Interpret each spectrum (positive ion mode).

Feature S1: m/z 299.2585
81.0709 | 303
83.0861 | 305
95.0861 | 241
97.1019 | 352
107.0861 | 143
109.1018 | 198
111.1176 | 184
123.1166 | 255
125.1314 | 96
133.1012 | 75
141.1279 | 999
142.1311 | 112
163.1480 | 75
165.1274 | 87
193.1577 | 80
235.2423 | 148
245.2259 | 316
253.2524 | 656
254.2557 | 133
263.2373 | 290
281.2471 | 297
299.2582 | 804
Ion formula C18H35O3+; adduct and structure open. (p = 1.00). RT = 5.4 min.
Peak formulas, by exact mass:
  81.0709 C6H9+
  83.0861 C6H11+
  95.0861 C7H11+
  97.1019 C7H13+
  107.0861 C8H11+ (C10H24O3 lost)
  109.1018 C8H13+ (C10H22O3 lost)
  111.1176 C8H15+ (C10H20O3 lost)
  123.1166 C9H15+ (C9H20O3 lost)
  133.1012 C10H13+ (C8H22O3 lost)
  141.1279 C9H17O+ (C9H18O2 lost)
  163.1480 C12H19+ (C6H16O3 lost)
  235.2423 C17H31+ (CH2O2 + H2O lost)
  253.2524 C17H33O+ (CH2O2 lost)
  263.2373 C18H31O+ (2 H2O lost)
  281.2471 C18H33O2+ (H2O lost)
  299.2582 C18H35O3+ (precursor)

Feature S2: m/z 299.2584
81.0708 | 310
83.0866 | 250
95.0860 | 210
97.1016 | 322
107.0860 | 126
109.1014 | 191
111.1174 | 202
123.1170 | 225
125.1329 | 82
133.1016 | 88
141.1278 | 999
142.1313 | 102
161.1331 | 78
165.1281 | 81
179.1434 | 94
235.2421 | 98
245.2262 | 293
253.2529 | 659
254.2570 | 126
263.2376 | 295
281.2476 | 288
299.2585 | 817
Ion formula C18H35O3+; adduct and structure open. (p = 1.00). RT = 5.4 min.
Peak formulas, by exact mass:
  81.0708 C6H9+
  83.0866 C6H11+
  95.0860 C7H11+
  97.1016 C7H13+
  107.0860 C8H11+ (C10H24O3 lost)
  109.1014 C8H13+ (C10H22O3 lost)
  111.1174 C8H15+ (C10H20O3 lost)
  123.1170 C9H15+ (C9H20O3 lost)
  125.1329 C9H17+ (C9H18O3 lost)
  133.1016 C10H13+ (C8H22O3 lost)
  141.1278 C9H17O+ (C9H18O2 lost)
  161.1331 C12H17+ (C6H18O3 lost)
  235.2421 C17H31+ (CH2O2 + H2O lost)
  245.2262 C18H29+ (3 H2O lost)
  253.2529 C17H33O+ (CH2O2 lost)
  263.2376 C18H31O+ (2 H2O lost)
  281.2476 C18H33O2+ (H2O lost)
  299.2585 C18H35O3+ (precursor)

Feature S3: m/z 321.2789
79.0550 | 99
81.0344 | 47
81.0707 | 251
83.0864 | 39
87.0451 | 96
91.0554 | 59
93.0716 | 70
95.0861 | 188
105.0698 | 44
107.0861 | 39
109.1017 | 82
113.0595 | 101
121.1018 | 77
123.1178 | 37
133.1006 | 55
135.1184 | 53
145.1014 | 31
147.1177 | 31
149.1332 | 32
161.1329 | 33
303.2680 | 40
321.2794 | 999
Ion formula C21H37O2+; adduct and structure open. (p = 1.00). RT = 5.5 min.
Peak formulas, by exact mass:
  79.0550 C6H7+
  81.0344 C5H5O+
  81.0707 C6H9+
  83.0864 C6H11+
  87.0451 C4H7O2+
  91.0554 C7H7+
  95.0861 C7H11+
  105.0698 C8H9+
  107.0861 C8H11+
  109.1017 C8H13+
  113.0595 C6H9O2+
  121.1018 C9H13+
  123.1178 C9H15+ (C12H22O2 lost)
  145.1014 C11H13+ (C10H24O2 lost)
  147.1177 C11H15+ (C10H22O2 lost)
  149.1332 C11H17+ (C10H20O2 lost)
  161.1329 C12H17+ (C9H20O2 lost)
  303.2680 C21H35O+ (H2O lost)
  321.2794 C21H37O2+ (precursor)

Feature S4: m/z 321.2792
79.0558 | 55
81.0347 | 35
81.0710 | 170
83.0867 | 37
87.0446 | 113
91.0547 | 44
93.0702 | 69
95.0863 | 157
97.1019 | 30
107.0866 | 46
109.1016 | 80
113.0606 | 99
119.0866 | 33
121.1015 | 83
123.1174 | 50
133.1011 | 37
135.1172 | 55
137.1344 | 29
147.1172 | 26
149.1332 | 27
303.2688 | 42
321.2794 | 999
Ion formula C21H37O2+; adduct and structure open. (p = 1.00). RT = 5.5 min.
Peak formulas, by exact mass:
  81.0347 C5H5O+
  81.0710 C6H9+
  83.0867 C6H11+
  87.0446 C4H7O2+
  91.0547 C7H7+
  93.0702 C7H9+
  95.0863 C7H11+
  97.1019 C7H13+
  107.0866 C8H11+
  109.1016 C8H13+
  113.0606 C6H9O2+
  119.0866 C9H11+
  121.1015 C9H13+
  123.1174 C9H15+ (C12H22O2 lost)
  133.1011 C10H13+ (C11H24O2 lost)
  135.1172 C10H15+ (C11H22O2 lost)
  147.1172 C11H15+ (C10H22O2 lost)
  149.1332 C11H17+ (C10H20O2 lost)
  303.2688 C21H35O+ (H2O lost)
  321.2794 C21H37O2+ (precursor)

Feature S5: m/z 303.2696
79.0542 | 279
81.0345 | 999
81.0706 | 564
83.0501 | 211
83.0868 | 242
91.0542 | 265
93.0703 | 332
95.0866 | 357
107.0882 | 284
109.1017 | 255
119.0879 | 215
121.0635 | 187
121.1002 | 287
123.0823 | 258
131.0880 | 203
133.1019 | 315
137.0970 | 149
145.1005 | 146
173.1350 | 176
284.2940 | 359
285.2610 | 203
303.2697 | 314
Ion formula C21H35O+; adduct and structure open. (p = 1.00). RT = 6.1 min.
Ranked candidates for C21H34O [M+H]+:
  2-[(8Z,11Z)-heptadeca-8,11-dienyl]furan, CCCCCC=CCC=CCCCCCCCc1ccco1, p=11%
  not listed, p=89%
Peak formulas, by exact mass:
  79.0542 C6H7+
  81.0345 C5H5O+
  81.0706 C6H9+
  83.0501 C5H7O+
  83.0868 C6H11+
  91.0542 C7H7+
  93.0703 C7H9+
  95.0866 C7H11+
  109.1017 C8H13+ (C13H22O lost)
  133.1019 C10H13+ (C11H22O lost)
  137.0970 C9H13O+ (C12H22 lost)
  303.2697 C21H35O+ (precursor)

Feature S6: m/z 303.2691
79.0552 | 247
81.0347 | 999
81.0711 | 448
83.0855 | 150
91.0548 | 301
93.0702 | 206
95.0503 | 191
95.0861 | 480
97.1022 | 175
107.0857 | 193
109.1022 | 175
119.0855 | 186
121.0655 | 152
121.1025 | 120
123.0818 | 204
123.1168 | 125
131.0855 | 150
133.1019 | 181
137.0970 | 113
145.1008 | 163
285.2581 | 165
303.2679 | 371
Ion formula C21H35O+; adduct and structure open. (p = 1.00). RT = 6.1 min.
Ranked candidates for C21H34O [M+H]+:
  2-[(8Z,11Z)-heptadeca-8,11-dienyl]furan, CCCCCC=CCC=CCCCCCCCc1ccco1, p=11%
  not listed, p=89%
Peak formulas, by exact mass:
  79.0552 C6H7+
  81.0347 C5H5O+
  81.0711 C6H9+
  83.0855 C6H11+
  91.0548 C7H7+
  93.0702 C7H9+
  95.0503 C6H7O+
  95.0861 C7H11+
  97.1022 C7H13+
  107.0857 C8H11+ (C13H24O lost)
  109.1022 C8H13+ (C13H22O lost)
  119.0855 C9H11+ (C12H24O lost)
  121.0655 C8H9O+ (C13H26 lost)
  121.1025 C9H13+ (C12H22O lost)
  123.0818 C8H11O+ (C13H24 lost)
  123.1168 C9H15+ (C12H20O lost)
  131.0855 C10H11+ (C11H24O lost)
  133.1019 C10H13+ (C11H22O lost)
  137.0970 C9H13O+ (C12H22 lost)
  145.1008 C11H13+ (C10H22O lost)
  285.2581 C21H33+ (H2O lost)
  303.2679 C21H35O+ (precursor)

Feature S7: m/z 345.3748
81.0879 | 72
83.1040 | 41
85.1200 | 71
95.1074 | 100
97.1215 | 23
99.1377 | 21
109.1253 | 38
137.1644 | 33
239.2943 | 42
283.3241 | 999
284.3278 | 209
Not annotated. RT = 6.5 min

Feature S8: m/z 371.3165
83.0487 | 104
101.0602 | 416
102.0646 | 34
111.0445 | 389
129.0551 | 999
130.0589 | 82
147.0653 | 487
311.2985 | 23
Tentative: Di(2-ethylhexyl) adipate (C22H42O4, [M+H]+), CCCCC(CC)COC(=O)CCCCC(=O)OCC(CC)CCCC, or a close isomer. RT = 7.4 min.
Peak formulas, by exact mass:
  83.0487 C5H7O+
  101.0602 C5H9O2+
  111.0445 C6H7O2+
  129.0551 C6H9O3+
  147.0653 C6H11O4+

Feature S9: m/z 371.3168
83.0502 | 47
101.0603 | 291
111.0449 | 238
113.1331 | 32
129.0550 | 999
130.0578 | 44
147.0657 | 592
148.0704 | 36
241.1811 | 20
C22H42O4, seen as [M+H]+. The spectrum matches Di(2-ethylhexyl) adipate, CCCCC(CC)COC(=O)CCCCC(=O)OCC(CC)CCCC (MSI level 2). RT = 7.4 min.
Peak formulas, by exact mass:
  101.0603 C5H9O2+
  111.0449 C6H7O2+
  129.0550 C6H9O3+
  147.0657 C6H11O4+
  241.1811 C14H25O3+ (piece *C(=O)CCCCC(=O)OCC(CC)CCCC)

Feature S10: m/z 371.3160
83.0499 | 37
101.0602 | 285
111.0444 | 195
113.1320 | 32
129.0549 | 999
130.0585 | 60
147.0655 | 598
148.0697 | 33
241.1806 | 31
Di(2-ethylhexyl) adipate, C22H42O4, [M+H]+, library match (level 2). SMILES CCCCC(CC)COC(=O)CCCCC(=O)OCC(CC)CCCC. RT = 7.4 min.
Peak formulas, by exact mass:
  101.0602 C5H9O2+
  111.0444 C6H7O2+
  129.0549 C6H9O3+
  147.0655 C6H11O4+
  241.1806 C14H25O3+ (piece *C(=O)CCCCC(=O)OCC(CC)CCCC)

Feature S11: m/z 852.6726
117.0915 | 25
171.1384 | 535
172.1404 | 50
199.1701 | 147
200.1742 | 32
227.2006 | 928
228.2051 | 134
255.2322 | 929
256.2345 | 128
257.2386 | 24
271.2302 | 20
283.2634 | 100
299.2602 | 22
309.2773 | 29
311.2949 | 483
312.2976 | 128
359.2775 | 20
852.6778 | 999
No annotation. RT = 8.2 min

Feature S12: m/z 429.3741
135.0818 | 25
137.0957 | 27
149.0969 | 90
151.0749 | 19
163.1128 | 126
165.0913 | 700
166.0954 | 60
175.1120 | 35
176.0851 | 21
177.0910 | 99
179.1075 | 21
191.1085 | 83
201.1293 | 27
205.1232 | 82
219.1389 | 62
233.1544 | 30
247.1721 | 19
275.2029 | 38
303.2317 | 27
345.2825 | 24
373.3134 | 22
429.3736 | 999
Ion formula C29H49O2+; adduct and structure open. (p = 0.99). RT = 8.3 min.
Ranked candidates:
  Cc1c(C)c2c(c(C)c1O)C=CC(C)(CCCC(C)CCCC(C)CCCC(C)C)O2 as [M+H]+, p=12%
  Tocopherylquinone, CC1=C(C)C(=O)C(CCC(C)(O)CCCC(C)CCCC(C)CCCC(C)C)=C(C)C1=O as [M+H-H2O]+, p=9%
  Cc1c(C)c2c(c(C)c1O)CCC(C)(CCCC(C)CCCC(C)CCCC(C)(C)O)O2 as [M+H-H2O]+, p=4%
  13-hydroxy-alpha-tocopherol, Cc1c(C)c2c(c(C)c1O)CCC(C)(CCCC(C)CCCC(C)CCCC(C)CO)O2 as [M+H-H2O]+, p=3%
  not listed, p=72%
Peak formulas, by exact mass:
  149.0969 C10H13O+
  163.1128 C11H15O+
  165.0913 C10H13O2+
  175.1120 C12H15O+
  177.0910 C11H13O2+
  205.1232 C13H17O2+
  219.1389 C14H19O2+
  233.1544 C15H21O2+ (C14H28 lost)
  429.3736 C29H49O2+ (precursor)

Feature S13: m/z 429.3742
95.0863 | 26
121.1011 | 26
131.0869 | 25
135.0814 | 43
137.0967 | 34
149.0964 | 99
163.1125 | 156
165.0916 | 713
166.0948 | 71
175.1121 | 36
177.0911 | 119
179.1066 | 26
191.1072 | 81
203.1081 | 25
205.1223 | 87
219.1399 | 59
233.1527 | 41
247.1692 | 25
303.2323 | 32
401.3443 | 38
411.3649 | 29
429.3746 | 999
Ion formula C29H49O2+; adduct and structure open. Likely class: Prenol lipids. (p = 0.99). RT = 8.3 min.
Ranked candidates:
  Cc1c(C)c2c(c(C)c1O)C=CC(C)(CCCC(C)CCCC(C)CCCC(C)C)O2 as [M+H]+, p=12%
  Tocopherylquinone, CC1=C(C)C(=O)C(CCC(C)(O)CCCC(C)CCCC(C)CCCC(C)C)=C(C)C1=O as [M+H-H2O]+, p=9%
  Cc1c(C)c2c(c(C)c1O)CCC(C)(CCCC(C)CCCC(C)CCCC(C)(C)O)O2 as [M+H-H2O]+, p=4%
  13-hydroxy-alpha-tocopherol, Cc1c(C)c2c(c(C)c1O)CCC(C)(CCCC(C)CCCC(C)CCCC(C)CO)O2 as [M+H-H2O]+, p=3%
  not listed, p=72%
Peak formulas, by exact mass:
  135.0814 C9H11O+
  137.0967 C9H13O+
  149.0964 C10H13O+
  163.1125 C11H15O+
  165.0916 C10H13O2+
  175.1121 C12H15O+
  177.0911 C11H13O2+
  191.1072 C12H15O2+
  205.1223 C13H17O2+
  303.2323 C20H31O2+ (C9H18 lost)
  401.3443 C27H45O2+ (C2H4 lost)
  411.3649 C29H47O+ (H2O lost)
  429.3746 C29H49O2+ (precursor)

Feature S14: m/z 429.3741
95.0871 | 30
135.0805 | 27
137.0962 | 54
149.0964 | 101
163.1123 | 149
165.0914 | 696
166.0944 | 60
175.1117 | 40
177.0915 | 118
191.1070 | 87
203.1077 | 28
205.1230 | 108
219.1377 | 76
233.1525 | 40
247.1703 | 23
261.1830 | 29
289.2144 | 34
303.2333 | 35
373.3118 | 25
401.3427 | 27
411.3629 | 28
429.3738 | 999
Ion formula C29H49O2+; adduct and structure open. (p = 0.99). RT = 8.4 min.
Peak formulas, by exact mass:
  137.0962 C9H13O+
  149.0964 C10H13O+
  163.1123 C11H15O+
  165.0914 C10H13O2+
  175.1117 C12H15O+
  177.0915 C11H13O2+
  191.1070 C12H15O2+
  203.1077 C13H15O2+
  205.1230 C13H17O2+
  219.1377 C14H19O2+
  303.2333 C20H31O2+ (C9H18 lost)
  429.3738 C29H49O2+ (precursor)

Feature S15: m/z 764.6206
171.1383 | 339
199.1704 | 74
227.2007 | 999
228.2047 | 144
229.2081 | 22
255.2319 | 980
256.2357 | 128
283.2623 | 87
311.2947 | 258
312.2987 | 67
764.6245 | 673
Unassigned. RT = 8.4 min

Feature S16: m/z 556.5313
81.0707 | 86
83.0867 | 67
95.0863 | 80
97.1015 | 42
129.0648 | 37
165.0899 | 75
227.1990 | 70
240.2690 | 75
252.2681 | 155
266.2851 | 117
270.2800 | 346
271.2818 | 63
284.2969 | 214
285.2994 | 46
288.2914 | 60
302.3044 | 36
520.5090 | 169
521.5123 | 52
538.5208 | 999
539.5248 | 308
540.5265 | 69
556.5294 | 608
Likely formula C34H69NO4 ([M+H]+, ion C34H70NO4+). (p = 0.96). RT = 8.4 min.
Peak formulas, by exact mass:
  81.0707 C6H9+
  83.0867 C6H11+
  95.0863 C7H11+
  97.1015 C7H13+
  240.2690 C16H34N+
  266.2851 C18H36N+
  270.2800 C17H36NO+
  284.2969 C18H38NO+
  288.2914 C17H38NO2+
  520.5090 C34H66NO2+ (2 H2O lost)
  538.5208 C34H68NO3+ (H2O lost)
  556.5294 C34H70NO4+ (precursor)

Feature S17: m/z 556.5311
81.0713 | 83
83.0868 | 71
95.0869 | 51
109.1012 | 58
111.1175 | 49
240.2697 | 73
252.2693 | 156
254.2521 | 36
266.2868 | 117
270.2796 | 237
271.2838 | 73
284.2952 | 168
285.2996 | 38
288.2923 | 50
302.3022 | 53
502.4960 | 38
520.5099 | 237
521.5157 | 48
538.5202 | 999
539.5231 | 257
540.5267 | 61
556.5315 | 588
Likely formula C34H69NO4 ([M+H]+, ion C34H70NO4+). (p = 0.97). RT = 8.5 min.
Peak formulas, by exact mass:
  83.0868 C6H11+
  109.1012 C8H13+
  111.1175 C8H15+
  240.2697 C16H34N+
  252.2693 C17H34N+
  270.2796 C17H36NO+
  284.2952 C18H38NO+
  520.5099 C34H66NO2+ (2 H2O lost)
  538.5202 C34H68NO3+ (H2O lost)
  556.5315 C34H70NO4+ (precursor)

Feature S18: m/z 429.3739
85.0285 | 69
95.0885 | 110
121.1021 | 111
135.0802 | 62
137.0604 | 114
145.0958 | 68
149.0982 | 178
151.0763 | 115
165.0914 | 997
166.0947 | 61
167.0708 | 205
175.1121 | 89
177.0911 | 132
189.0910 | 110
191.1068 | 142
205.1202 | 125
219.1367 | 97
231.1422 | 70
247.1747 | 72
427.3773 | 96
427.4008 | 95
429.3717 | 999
Ion formula C29H49O2+; adduct and structure open. (p = 0.97). RT = 8.5 min.
Peak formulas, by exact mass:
  85.0285 C4H5O2+
  121.1021 C9H13+
  135.0802 C9H11O+
  137.0604 C8H9O2+
  151.0763 C9H11O2+
  165.0914 C10H13O2+
  175.1121 C12H15O+
  177.0911 C11H13O2+
  189.0910 C12H13O2+
  191.1068 C12H15O2+
  429.3717 C29H49O2+ (precursor)

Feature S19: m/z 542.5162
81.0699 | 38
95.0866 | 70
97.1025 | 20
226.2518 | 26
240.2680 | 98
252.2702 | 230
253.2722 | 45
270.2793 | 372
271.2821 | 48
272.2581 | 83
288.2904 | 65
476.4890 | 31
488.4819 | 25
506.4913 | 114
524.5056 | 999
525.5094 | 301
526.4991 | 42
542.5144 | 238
Likely formula C33H67NO4 ([M+H]+, ion C33H68NO4+). Likely class: Sphingolipids. (p = 0.98). RT = 8.5 min.
Peak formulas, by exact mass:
  95.0866 C7H11+
  252.2702 C17H34N+
  270.2793 C17H36NO+
  272.2581 C16H34NO2+
  288.2904 C17H38NO2+
  524.5056 C33H66NO3+ (H2O lost)
  542.5144 C33H68NO4+ (precursor)

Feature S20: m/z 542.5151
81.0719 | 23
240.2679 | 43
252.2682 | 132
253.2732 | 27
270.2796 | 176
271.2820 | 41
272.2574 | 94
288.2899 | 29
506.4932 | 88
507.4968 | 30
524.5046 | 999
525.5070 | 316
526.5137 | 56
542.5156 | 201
Likely formula C33H67NO4 ([M+H]+, ion C33H68NO4+). Likely class: Sphingolipids. (p = 1.00). RT = 8.5 min.
Peak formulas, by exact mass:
  270.2796 C17H36NO+
  506.4932 C33H64NO2+ (2 H2O lost)
  524.5046 C33H66NO3+ (H2O lost)
  542.5156 C33H68NO4+ (precursor)

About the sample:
Species: Homo sapiens
Acquired on: maXis
Method: maXis QTOF LC-MS
Study: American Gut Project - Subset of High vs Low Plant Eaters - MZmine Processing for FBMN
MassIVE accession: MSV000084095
